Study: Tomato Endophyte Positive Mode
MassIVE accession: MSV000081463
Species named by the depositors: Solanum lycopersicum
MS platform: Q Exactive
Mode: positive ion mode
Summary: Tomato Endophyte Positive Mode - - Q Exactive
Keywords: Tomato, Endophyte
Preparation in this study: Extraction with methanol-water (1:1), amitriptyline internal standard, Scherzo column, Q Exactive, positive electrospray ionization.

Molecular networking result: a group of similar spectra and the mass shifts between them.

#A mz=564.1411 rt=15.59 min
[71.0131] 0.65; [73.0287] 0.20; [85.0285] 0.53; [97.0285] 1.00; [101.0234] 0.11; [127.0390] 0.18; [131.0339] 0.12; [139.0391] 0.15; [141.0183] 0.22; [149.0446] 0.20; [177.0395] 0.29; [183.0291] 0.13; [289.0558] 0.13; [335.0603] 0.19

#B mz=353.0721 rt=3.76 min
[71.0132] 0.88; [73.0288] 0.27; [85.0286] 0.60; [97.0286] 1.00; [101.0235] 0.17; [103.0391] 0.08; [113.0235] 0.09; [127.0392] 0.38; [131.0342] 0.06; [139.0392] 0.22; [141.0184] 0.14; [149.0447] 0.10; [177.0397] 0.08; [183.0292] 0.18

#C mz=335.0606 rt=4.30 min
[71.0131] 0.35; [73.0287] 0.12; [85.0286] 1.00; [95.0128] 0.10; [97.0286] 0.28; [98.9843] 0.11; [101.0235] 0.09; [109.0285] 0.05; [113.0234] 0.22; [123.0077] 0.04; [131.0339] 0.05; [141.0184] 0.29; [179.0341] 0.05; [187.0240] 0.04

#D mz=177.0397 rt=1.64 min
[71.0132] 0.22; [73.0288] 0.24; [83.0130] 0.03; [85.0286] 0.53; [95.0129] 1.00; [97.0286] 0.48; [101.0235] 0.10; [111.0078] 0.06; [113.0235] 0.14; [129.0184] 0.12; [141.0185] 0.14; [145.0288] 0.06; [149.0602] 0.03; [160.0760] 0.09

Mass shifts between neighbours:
D to C: +158.0209, +C6H6O5
C to B: +18.0115, +H2O
C to A: +229.0805, +C6H15NO8

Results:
D: Level 3: C6H8O6 | [M+H]+ | Ascorbic acid or isomer | O=C1OC(C(O)CO)C(O)=C1O The spectrum does not separate it from OCC(O)c1oc(O)c(O)c1O.
C: Best ion formula, uncertain: C12H15O11+.
B: Ion formula C12H17O12+; adduct and structure open.
A: Ion formula C18H30NO19+; adduct and structure open.
